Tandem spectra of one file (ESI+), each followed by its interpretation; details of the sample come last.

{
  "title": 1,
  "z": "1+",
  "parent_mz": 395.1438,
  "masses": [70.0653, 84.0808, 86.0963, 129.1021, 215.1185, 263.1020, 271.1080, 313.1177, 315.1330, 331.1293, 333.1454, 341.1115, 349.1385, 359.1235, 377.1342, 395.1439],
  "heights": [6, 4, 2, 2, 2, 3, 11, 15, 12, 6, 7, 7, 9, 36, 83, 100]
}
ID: Main product ions: 377.1342 C18H21N2O7+, 359.1235 C18H19N2O6+, 349.1385 C17H21N2O6+, 315.1330 C17H19N2O4+, 313.1177 C17H17N2O4+, 271.1080 C15H15N2O3+. Likely formula C18H22N2O8 ([M+H]+, ion C18H23N2O8+). Confidence 0.82. Elutes at 2.5 min.

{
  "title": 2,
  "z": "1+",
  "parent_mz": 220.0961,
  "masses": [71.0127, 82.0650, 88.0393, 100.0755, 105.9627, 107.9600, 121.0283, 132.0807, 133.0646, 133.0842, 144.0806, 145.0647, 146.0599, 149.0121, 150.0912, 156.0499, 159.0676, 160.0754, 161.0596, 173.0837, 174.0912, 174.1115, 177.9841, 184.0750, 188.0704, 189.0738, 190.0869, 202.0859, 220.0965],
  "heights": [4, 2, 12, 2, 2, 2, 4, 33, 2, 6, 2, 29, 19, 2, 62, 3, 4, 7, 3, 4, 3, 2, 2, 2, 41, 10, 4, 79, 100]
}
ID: Peaks explained: 202.0859 C12H12NO2+, 150.0912 C9H12NO+. The ion is C12H14NO3+. Confidence 1.00. Elutes at 2.7 min.

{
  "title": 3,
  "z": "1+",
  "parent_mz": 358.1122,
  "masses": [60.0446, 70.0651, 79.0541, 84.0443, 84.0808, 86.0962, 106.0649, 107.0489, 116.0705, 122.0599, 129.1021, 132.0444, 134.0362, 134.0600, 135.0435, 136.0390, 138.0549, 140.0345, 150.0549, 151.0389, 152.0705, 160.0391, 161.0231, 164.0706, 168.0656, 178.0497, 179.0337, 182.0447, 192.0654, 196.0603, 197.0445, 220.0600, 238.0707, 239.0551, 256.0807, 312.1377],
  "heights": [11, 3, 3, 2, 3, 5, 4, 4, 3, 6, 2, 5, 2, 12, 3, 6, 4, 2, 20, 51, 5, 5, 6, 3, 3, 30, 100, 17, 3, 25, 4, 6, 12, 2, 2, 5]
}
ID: Peaks explained: 196.0603 C9H10NO4+, 182.0447 C8H8NO4+, 179.0337 C9H7O4+, 178.0497 C9H8NO3+, 151.0389 C8H7O3+, 150.0549 C8H8NO2+. The ion is C15H20NO9+. Confidence 1.00. Elutes at 2.6 min.

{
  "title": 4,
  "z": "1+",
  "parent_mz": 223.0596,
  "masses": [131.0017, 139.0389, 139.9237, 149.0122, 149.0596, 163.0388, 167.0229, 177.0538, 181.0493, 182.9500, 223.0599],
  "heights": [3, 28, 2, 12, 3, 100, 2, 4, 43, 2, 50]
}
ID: Fragment formulas: 181.0493 C9H9O4+, 177.0538 C10H9O3+, 163.0388 C9H7O3+, 139.0389 C7H7O3+. The ion is C11H11O5+. Confidence 0.98. Elutes at 2.5 min.

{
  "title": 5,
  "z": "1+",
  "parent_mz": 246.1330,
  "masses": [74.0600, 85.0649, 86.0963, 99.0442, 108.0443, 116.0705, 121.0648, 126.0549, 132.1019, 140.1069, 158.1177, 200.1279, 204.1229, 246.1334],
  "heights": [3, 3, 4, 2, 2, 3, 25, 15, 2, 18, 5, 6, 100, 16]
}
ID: Peaks explained: 204.1229 C9H18NO4+, 140.1069 C8H14NO+, 126.0549 C6H8NO2+, 121.0648 C8H9O+. Likely formula C11H19NO5 ([M+H]+, ion C11H20NO5+). Confidence 0.86. Elutes at 2.5 min.

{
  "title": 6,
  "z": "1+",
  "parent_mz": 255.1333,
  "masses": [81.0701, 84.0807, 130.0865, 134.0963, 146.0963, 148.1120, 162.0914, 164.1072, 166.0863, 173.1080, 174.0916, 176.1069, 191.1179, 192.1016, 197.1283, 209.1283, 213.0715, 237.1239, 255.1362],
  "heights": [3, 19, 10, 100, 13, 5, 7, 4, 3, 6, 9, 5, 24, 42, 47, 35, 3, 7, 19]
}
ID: Assigned ions: 209.1283 C11H17N2O2+, 197.1283 C10H17N2O2+, 192.1016 C11H14NO2+, 191.1179 C11H15N2O+, 134.0963 C9H12N+, 84.0807 C5H10N+. Likely formula C12H18N2O4 ([M+H]+, ion C12H19N2O4+). Confidence 0.99. Elutes at 2.6 min.
Structure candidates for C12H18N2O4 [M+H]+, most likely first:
- pyrraline, NC(CCCCn1c(C=O)ccc1CO)C(=O)O (0.09)
- NC(CCCCn1cccc1C(=O)CO)C(=O)O (in silico) (0.05)
- something else (0.86)

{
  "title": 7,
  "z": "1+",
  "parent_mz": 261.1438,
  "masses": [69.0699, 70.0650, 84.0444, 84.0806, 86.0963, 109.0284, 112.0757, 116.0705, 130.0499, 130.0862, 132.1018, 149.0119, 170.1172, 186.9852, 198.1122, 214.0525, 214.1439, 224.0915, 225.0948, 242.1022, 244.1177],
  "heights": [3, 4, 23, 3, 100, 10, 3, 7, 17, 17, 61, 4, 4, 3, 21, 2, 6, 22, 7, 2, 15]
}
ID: Fragment formulas: 244.1177 C11H18NO5+, 198.1122 C10H16NO3+, 132.1018 C6H14NO2+, 130.0499 C5H8NO3+, 86.0963 C5H12N+, 84.0444 C4H6NO+. Level 3: C11H20N2O5 | [M+H]+ | gamma-Glutamylleucine or isomer | CC(C)CC(NC(=O)CCC(N)C(=O)O)C(=O)O. Elutes at 2.6 min.

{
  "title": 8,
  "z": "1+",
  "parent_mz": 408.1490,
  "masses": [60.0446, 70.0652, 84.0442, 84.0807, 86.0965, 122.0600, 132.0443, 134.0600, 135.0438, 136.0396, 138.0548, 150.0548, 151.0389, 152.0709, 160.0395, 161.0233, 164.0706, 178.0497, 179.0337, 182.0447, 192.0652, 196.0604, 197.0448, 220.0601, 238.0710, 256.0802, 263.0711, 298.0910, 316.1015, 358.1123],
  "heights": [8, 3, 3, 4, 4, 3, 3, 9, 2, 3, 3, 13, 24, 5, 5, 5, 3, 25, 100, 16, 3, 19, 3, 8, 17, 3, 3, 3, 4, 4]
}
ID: Main product ions: 196.0604 C9H10NO4+, 179.0337 C9H7O4+, 178.0497 C9H8NO3+, 151.0389 C8H7O3+. The ion is C16H26NO11+. Confidence 0.99. Elutes at 2.6 min.

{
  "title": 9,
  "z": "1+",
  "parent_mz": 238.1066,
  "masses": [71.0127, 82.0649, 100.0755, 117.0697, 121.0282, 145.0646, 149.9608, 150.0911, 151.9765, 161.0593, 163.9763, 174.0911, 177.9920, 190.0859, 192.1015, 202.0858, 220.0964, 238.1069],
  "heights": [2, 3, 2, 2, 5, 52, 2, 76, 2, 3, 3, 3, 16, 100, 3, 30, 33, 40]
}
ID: Assigned ions: 190.0859 C11H12NO2+, 150.0911 C9H12NO+. Likely formula C12H15NO4 ([M+H]+, ion C12H16NO4+). Confidence 0.86. Elutes at 2.7 min.

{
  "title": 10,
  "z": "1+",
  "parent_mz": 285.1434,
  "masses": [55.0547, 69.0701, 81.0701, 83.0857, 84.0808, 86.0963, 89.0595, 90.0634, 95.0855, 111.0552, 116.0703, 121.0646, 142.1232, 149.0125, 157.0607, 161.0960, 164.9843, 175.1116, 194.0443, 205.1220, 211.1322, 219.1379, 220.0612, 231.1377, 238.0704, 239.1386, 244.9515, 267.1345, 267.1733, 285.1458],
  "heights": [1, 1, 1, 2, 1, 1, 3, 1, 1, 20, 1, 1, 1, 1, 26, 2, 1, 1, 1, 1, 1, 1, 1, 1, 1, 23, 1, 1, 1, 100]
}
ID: Fragments: 239.1386 C12H19N2O3+, 157.0607 C6H9N2O3+. Best ion formula, uncertain: C13H21N2O5+. Confidence 0.89. Elutes at 2.7 min.

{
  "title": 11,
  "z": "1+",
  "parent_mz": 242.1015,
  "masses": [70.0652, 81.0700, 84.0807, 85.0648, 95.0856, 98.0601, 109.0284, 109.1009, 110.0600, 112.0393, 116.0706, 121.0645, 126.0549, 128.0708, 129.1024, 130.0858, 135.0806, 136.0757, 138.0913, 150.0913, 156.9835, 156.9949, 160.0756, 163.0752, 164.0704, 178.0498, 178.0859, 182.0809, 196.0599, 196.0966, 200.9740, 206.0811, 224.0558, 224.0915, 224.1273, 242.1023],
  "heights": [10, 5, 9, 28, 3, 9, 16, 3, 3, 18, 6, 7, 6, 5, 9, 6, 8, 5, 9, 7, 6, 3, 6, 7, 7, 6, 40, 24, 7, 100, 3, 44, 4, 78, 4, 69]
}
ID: Fragment formulas: 224.0915 C11H14NO4+, 206.0811 C11H12NO3+, 196.0966 C10H14NO3+, 178.0859 C10H12NO2+. Likely formula C11H15NO5 ([M+H]+, ion C11H16NO5+). Confidence 0.84. Elutes at 2.6 min.

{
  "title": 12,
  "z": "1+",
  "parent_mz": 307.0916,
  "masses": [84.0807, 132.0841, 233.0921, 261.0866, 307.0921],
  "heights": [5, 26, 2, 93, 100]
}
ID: Fragment formulas: 261.0866 C13H13N2O4+, 84.0807 C5H10N+. Best ion formula, uncertain: C14H15N2O6+. Confidence 0.65. Elutes at 2.3 min.
Structure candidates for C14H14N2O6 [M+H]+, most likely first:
- O=C(O)C(Cc1c[nH]c2ccccc12)NC(=O)C(O)C(=O)O (in silico) (0.13)
- something else (0.87)

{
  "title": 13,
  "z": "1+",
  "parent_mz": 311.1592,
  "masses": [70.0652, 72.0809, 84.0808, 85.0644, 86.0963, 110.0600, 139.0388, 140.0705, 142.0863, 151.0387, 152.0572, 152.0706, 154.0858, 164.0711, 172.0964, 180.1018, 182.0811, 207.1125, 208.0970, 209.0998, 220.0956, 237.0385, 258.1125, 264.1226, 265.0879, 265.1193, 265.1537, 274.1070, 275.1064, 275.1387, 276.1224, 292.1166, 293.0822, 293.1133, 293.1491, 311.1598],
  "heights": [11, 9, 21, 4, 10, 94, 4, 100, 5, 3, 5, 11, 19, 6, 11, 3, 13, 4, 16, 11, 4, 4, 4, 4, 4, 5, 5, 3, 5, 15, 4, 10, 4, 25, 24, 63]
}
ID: The ion is C15H23N2O5+. Confidence 0.91. Elutes at 2.5 min.

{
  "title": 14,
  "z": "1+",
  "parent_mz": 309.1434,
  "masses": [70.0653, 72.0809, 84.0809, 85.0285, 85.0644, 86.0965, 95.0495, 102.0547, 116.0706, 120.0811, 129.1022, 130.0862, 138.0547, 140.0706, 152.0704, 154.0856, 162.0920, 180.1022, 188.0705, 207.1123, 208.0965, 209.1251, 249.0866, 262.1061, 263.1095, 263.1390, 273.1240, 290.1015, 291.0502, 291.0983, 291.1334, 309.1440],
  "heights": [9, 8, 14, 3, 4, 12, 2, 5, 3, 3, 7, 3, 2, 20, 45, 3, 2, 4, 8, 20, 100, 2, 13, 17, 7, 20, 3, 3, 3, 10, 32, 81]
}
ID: Assigned ions: 291.1334 C15H19N2O4+, 263.1390 C14H19N2O3+, 208.0965 C11H14NO3+, 207.1123 C11H15N2O2+, 152.0704 C8H10NO2+, 140.0706 C7H10NO2+. Likely formula C15H20N2O5 ([M+H]+, ion C15H21N2O5+). Confidence 0.70. Elutes at 2.6 min.

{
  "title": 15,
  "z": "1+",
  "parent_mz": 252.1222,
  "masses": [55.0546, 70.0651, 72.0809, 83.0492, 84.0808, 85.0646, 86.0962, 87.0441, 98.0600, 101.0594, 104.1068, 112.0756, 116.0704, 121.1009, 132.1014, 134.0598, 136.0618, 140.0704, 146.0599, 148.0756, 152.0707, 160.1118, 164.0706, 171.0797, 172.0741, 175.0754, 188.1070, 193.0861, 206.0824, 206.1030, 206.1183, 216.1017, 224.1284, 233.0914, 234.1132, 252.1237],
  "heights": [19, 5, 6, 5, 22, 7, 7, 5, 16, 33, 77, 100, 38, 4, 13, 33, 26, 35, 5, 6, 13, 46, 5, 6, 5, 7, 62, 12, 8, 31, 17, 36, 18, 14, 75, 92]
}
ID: Peaks explained: 234.1132 C13H16NO3+, 188.1070 C12H14NO+, 112.0756 C6H10NO+, 104.1068 C5H14NO+. Likely formula C13H17NO4 ([M+H]+, ion C13H18NO4+). Likely class: Organooxygen compounds. Confidence 0.98. Elutes at 2.5 min.
Structure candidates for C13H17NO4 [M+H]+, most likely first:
- O=C(O)CCCCNCC(=O)c1ccc(O)cc1 (in silico) (0.20)
- something else (0.80)

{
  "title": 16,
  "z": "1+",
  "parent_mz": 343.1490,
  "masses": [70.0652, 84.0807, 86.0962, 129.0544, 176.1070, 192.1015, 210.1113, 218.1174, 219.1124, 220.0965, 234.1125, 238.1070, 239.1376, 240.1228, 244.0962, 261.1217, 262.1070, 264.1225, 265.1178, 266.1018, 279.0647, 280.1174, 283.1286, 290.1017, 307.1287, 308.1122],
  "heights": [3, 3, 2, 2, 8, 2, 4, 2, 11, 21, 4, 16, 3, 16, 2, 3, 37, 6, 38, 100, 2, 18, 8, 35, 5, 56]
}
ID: Fragments: 308.1122 C15H18NO6+, 266.1018 C13H16NO5+, 265.1178 C13H17N2O4+, 262.1070 C14H16NO4+. The ion is C15H23N2O7+. Confidence 0.93. Elutes at 2.6 min.

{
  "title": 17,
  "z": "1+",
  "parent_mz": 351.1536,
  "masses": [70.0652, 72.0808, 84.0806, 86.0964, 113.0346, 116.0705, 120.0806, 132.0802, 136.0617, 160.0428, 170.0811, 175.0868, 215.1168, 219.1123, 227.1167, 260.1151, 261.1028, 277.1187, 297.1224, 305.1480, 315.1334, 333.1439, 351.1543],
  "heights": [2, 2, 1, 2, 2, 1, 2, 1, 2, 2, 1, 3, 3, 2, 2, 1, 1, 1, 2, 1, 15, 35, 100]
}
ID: The ion is C17H23N2O6+. Confidence 0.90. Elutes at 2.7 min.

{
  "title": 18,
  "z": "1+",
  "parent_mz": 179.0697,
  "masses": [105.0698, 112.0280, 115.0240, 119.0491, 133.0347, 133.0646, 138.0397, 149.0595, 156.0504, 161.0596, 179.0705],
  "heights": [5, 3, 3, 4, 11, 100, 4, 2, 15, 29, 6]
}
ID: Main product ions: 161.0596 C10H9O2+, 133.0646 C9H9O+. Likely formula C10H10O3 ([M+H]+, ion C10H11O3+). Confidence 0.91. Elutes at 2.8 min.

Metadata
Sample origin: Gorilla gorilla
Acquired on: Q Exactive
Study design: Fecal samples from 101 individuals of 25 zoo mammal species were profiled by untargeted LC-MS/MS, together with digested food samples and blanks. The study asks whether differences in gut microbiome composition between host species translate into differences in metabolome, and how host phylogeny, diet and gut morphology relate to it.
Extract: 50% methanol
Method: LC-MS/MS, Q Exactive, DDA
Material: feces
Data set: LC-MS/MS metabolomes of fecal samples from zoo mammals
Keywords: Feces
